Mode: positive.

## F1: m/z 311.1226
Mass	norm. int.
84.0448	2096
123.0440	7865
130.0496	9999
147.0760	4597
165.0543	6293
Ion C14H19N2O6+, likely [M+H]+ of C14H18N2O6; structure open. Likely class: Phenylpropanoic acids. It comes off at 2.2 min.
Assigned peaks: 84.0448 C4H6NO+ | 123.0440 C7H7O2+ | 130.0496 C5H8NO3+ | 147.0760 C5H11N2O3+ | 165.0543 C9H9O3+
Ranked candidates for C14H18N2O6 [M+H]+: NC(CCC(=O)NC(CC(=O)O)c1ccc(O)cc1)C(=O)O (in silico), p=0.14 | other, p=0.86

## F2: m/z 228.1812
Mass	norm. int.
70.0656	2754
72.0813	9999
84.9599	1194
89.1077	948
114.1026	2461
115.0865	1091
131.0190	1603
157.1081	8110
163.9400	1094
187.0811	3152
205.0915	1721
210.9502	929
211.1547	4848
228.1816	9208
Tentative composition C10H22N5O+. It comes off at 1.2 min.
Assigned peaks: 70.0656 C4H8N+ | 72.0813 C4H10N+ | 89.1077 C4H13N2+ | 114.1026 C5H12N3+ | 115.0865 C5H11N2O+ | 157.1081 C6H13N4O+ | 211.1547 C10H19N4O+ | 228.1816 precursor

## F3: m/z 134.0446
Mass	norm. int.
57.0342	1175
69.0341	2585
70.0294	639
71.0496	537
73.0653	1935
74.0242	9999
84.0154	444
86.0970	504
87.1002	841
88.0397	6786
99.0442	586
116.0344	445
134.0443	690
Composition C4H8NO4+; not identified further. Likely class: Carboxylic acids and derivatives. It comes off at 1.8 min.
Assigned peaks: 57.0342 C3H5O+ | 70.0294 C3H4NO+ | 74.0242 C2H4NO2+ | 88.0397 C3H6NO2+ | 116.0344 C4H6NO3+ | 134.0443 precursor

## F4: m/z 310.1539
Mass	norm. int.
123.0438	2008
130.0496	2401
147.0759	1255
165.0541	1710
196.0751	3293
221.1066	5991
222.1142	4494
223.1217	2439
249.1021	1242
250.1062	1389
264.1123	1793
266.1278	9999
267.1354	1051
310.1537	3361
Composition C18H20N3O2+; not identified further. It comes off at 1.7 min.
Assigned peaks: 123.0438 C7H7O2+ | 165.0541 C7H7N3O2+• | 196.0751 C13H10NO+ | 221.1066 C15H13N2+ | 222.1142 C15H14N2+• | 249.1021 C16H13N2O+ | 264.1123 C16H14N3O+ | 266.1278 C16H16N3O+ | 267.1354 C16H17N3O+• | 310.1537 precursor

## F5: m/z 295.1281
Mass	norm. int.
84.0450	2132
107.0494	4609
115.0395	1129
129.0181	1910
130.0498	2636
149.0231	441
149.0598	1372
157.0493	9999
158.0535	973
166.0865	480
Ion C14H19N2O5+, likely [M+H]+ of C14H18N2O5; structure open. It comes off at 3.7 min.
Assigned peaks: 84.0450 C4H6NO+ | 107.0494 C7H7O+ | 115.0395 C5H7O3+ | 129.0181 C5H5O4+ | 130.0498 C5H8NO3+ | 149.0231 C8H5O3+ | 149.0598 C9H9O2+ | 157.0493 C7H9O4+ | 166.0865 C9H12NO2+
Ranked candidates for C14H18N2O5 [M+H]+: NC(CCC(=O)NC(CC(=O)O)c1ccccc1)C(=O)O, p=0.29 | Glutamylphenylalanine, NC(CCC(=O)NC(Cc1ccccc1)C(=O)O)C(=O)O, p=0.06 | other, p=0.65

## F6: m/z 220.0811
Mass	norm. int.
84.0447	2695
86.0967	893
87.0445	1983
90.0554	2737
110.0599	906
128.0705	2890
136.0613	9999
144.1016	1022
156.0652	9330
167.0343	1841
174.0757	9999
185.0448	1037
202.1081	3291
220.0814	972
Ion C8H14NO6+, likely [M+H]+ of C8H13NO6; structure open. Likely class: Carboxylic acids and derivatives. It comes off at 2.2 min.
Assigned peaks: 84.0447 C4H6NO+ | 86.0967 C5H12N+ | 87.0445 C4H7O2+ | 90.0554 C3H8NO2+ | 110.0599 C6H8NO+ | 128.0705 C6H10NO2+ | 136.0613 C4H10NO4+ | 156.0652 C7H10NO3+ | 167.0343 C8H7O4+ | 174.0757 C7H12NO4+ | 185.0448 C8H9O5+ | 220.0814 precursor

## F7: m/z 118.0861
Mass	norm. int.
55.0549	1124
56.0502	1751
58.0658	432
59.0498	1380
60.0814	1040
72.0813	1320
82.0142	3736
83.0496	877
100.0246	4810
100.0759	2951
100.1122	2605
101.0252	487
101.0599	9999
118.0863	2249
Composition C5H12NO2+; not identified further. It comes off at 1.4 min.
Assigned peaks: 55.0549 C4H7+ | 56.0502 C3H6N+ | 58.0658 C3H8N+ | 59.0498 C3H7O+ | 60.0814 C3H10N+ | 72.0813 C4H10N+ | 83.0496 C5H7O+ | 100.0759 C5H10NO+ | 101.0599 C5H9O2+ | 118.0863 precursor

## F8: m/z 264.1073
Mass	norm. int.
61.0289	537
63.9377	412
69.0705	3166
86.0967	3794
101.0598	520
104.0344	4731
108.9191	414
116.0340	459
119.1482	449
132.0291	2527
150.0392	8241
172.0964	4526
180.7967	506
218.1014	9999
Ion C10H18NO7+, likely [M+H]+ of C10H17NO7; structure open. Likely class: Carboxylic acids and derivatives. It comes off at 4.1 min.
Assigned peaks: 61.0289 C2H5O2+ | 69.0705 C5H9+ | 86.0967 C5H12N+ | 101.0598 C5H9O2+ | 104.0344 C3H6NO3+ | 116.0340 C4H6NO3+ | 132.0291 C4H6NO4+ | 150.0392 C4H8NO5+ | 172.0964 C8H14NO3+ | 218.1014 C9H16NO5+
Ranked candidates for C10H17NO7 [M+H]+: CCC(C)C(NC(=O)C(O)C(O)C(=O)O)C(=O)O (in silico), p=0.19 | other, p=0.81

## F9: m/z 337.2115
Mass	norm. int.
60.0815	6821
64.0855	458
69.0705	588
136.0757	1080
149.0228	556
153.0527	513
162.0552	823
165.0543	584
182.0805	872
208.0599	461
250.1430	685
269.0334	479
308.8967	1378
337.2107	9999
Composition C18H29N2O4+; not identified further. Likely class: Carboxylic acids and derivatives. It comes off at 3.9 min.
Assigned peaks: 60.0815 C3H10N+ | 69.0705 C5H9+ | 136.0757 C8H10NO+ | 149.0228 C8H5O3+ | 162.0552 C9H8NO2+ | 165.0543 C9H9O3+ | 182.0805 C9H12NO3+ | 208.0599 C10H10NO4+ | 250.1430 C14H20NO3+ | 337.2107 precursor

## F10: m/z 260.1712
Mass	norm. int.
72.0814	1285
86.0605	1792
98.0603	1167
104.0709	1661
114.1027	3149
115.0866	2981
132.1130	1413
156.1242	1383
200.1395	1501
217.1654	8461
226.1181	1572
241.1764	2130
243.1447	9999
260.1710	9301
Ion C10H22N5O3+, likely [M+H]+ of C10H21N5O3; structure open. It comes off at 1.4 min.
Assigned peaks: 72.0814 C4H10N+ | 86.0605 C4H8NO+ | 98.0603 C5H8NO+ | 104.0709 C4H10NO2+ | 114.1027 C5H12N3+ | 115.0866 C5H11N2O+ | 132.1130 C5H14N3O+ | 156.1242 C6H14N5+ | 200.1395 C9H18N3O2+ | 217.1654 C9H21N4O2+ | 243.1447 C10H19N4O3+ | 260.1710 precursor

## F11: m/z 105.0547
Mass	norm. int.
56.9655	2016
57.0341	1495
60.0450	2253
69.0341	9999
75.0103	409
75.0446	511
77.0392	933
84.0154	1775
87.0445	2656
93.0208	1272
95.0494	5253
Ion C4H9O3+, likely [M+H]+ of C4H8O3; structure open. It comes off at 2.1 min.
Assigned peaks: 57.0341 C3H5O+ | 69.0341 C4H5O+ | 75.0446 C3H7O2+ | 87.0445 C4H7O2+

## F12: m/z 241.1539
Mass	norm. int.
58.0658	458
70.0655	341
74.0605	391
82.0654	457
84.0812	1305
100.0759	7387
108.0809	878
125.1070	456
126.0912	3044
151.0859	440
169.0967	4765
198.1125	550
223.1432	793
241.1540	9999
Composition C12H21N2O3+; not identified further. It comes off at 1.5 min.
Assigned peaks: 58.0658 C3H8N+ | 70.0655 C4H8N+ | 74.0605 C3H8NO+ | 82.0654 C5H8N+ | 84.0812 C5H10N+ | 100.0759 C5H10NO+ | 108.0809 C7H10N+ | 125.1070 C7H13N2+ | 126.0912 C7H12NO+ | 151.0859 C8H11N2O+ | 169.0967 C8H13N2O2+ | 198.1125 C10H16NO3+ | 223.1432 C12H19N2O2+ | 241.1540 precursor

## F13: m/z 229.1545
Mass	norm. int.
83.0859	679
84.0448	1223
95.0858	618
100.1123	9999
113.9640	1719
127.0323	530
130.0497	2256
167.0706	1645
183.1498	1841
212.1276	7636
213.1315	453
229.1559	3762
Ion C11H21N2O3+, likely [M+H]+ of C11H20N2O3; structure open. Likely class: Carboxylic acids and derivatives. It comes off at 3.9 min.
Assigned peaks: 83.0859 C6H11+ | 84.0448 C4H6NO+ | 95.0858 C7H11+ | 100.1123 C6H14N+ | 130.0497 C5H8NO3+ | 183.1498 C10H19N2O+ | 212.1276 C11H18NO3+ | 229.1559 precursor
Ranked candidates for C11H20N2O3 [M+H]+: 2-amino-5-(cyclohexylamino)-5-oxopentanoic acid, NC(CCC(=O)NC1CCCCC1)C(=O)O, p=0.49 | other, p=0.51

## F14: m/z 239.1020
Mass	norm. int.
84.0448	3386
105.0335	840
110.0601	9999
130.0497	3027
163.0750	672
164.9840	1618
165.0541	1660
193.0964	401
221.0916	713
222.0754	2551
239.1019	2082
Ion C11H15N2O4+, likely [M+H]+ of C11H14N2O4; structure open. Likely class: Carboxylic acids and derivatives. It comes off at 1.7 min.
Assigned peaks: 84.0448 C4H6NO+ | 105.0335 C7H5O+ | 110.0601 C6H8NO+ | 130.0497 C5H8NO3+ | 163.0750 C10H11O2+ | 165.0541 C9H9O3+ | 193.0964 C10H13N2O2+ | 221.0916 C11H13N2O3+ | 222.0754 C11H12NO4+ | 239.1019 precursor
Ranked candidates for C11H14N2O4 [M+H]+: 2-amino-5-(2-hydroxyanilino)-5-oxopentanoic acid, NC(CCC(=O)Nc1ccccc1O)C(=O)O, p=0.07 | gamma-Glutaminyl-4-hydroxybenzene, NC(CCC(=O)Nc1ccc(O)cc1)C(=O)O, p=0.06 | other, p=0.87

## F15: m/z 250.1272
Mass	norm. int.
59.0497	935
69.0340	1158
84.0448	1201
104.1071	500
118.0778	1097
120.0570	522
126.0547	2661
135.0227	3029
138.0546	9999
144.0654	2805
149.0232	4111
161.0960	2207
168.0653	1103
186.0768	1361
Ion C10H20NO6+, likely [M+H]+ of C10H19NO6; structure open. Likely class: Organooxygen compounds. It comes off at 2.0 min.
Assigned peaks: 59.0497 C3H7O+ | 69.0340 C4H5O+ | 84.0448 C4H6NO+ | 104.1071 C5H14NO+ | 118.0778 C9H10+• | 126.0547 C6H8NO2+ | 138.0546 C7H8NO2+ | 144.0654 C6H10NO3+ | 168.0653 C8H10NO3+ | 186.0768 C8H12NO4+

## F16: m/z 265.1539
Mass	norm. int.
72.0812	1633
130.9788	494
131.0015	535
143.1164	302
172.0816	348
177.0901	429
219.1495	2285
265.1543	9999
Composition C14H21N2O3+; not identified further. It comes off at 3.3 min.
Assigned peaks: 72.0812 C4H10N+ | 177.0901 C11H13O2+ | 219.1495 C13H19N2O+ | 265.1543 precursor

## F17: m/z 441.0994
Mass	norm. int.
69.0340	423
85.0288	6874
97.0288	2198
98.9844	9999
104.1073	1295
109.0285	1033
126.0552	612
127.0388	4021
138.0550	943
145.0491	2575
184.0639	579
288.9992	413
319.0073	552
Ion C12H26O15P+, likely [M+H]+ of C12H25O15P; structure open. It comes off at 2.1 min.
Assigned peaks: 69.0340 C4H5O+ | 85.0288 C4H5O2+ | 97.0288 C5H5O2+ | 98.9844 H4O4P+ | 109.0285 C6H5O2+ | 127.0388 C6H7O3+ | 145.0491 C6H9O4+

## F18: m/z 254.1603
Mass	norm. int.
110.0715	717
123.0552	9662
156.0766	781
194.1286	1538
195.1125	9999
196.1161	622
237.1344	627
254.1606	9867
Composition C11H20N5O2+; not identified further. It comes off at 1.4 min.
Assigned peaks: 110.0715 C5H8N3+ | 123.0552 C6H7N2O+ | 156.0766 C6H10N3O2+ | 194.1286 C10H16N3O+ | 195.1125 C10H15N2O2+ | 237.1344 C11H17N4O2+ | 254.1606 precursor

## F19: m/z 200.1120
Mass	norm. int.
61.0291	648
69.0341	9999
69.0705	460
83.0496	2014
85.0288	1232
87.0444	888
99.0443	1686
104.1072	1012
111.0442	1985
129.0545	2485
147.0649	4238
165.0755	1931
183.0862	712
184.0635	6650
Composition C6H18NO6+; not identified further. Likely class: Organooxygen compounds. It comes off at 1.6 min.
Assigned peaks: 61.0291 C2H5O2+ | 69.0341 C4H5O+ | 69.0705 C5H9+ | 83.0496 C5H7O+ | 85.0288 C4H5O2+ | 87.0444 C4H7O2+ | 99.0443 C5H7O2+ | 111.0442 C6H7O2+ | 129.0545 C6H9O3+ | 147.0649 C6H11O4+ | 165.0755 C6H13O5+ | 183.0862 C6H15O6+

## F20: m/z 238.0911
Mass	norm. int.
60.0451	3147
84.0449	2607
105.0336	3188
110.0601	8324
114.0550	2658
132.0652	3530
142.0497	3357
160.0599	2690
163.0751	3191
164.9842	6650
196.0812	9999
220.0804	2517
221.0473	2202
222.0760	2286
Ion C8H16NO7+, likely [M+H]+ of C8H15NO7; structure open. It comes off at 1.8 min.
Assigned peaks: 60.0451 C2H6NO+ | 84.0449 C4H6NO+ | 105.0336 C7H5O+ | 110.0601 C6H8NO+ | 114.0550 C5H8NO2+ | 132.0652 C5H10NO3+ | 142.0497 C6H8NO3+ | 160.0599 C6H10NO4+ | 196.0812 C6H14NO6+
Ranked candidates for C8H15NO7 [M+H]+: N-acetyl-glucosaminic acid, CC(=O)NC(C(=O)O)C(O)C(O)C(O)CO, p=0.18 | CC(=O)NC(CO)C(O)C(O)C(O)C(=O)O (in silico), p=0.05 | other, p=0.77

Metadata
Listed for the study as a whole: Bacteria, Fungi
Instrument: Q Exactive Plus
Study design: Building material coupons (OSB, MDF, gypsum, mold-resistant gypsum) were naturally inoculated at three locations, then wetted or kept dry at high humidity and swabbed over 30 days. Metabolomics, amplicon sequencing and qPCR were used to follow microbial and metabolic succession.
Material: building material coupon swab
Setting: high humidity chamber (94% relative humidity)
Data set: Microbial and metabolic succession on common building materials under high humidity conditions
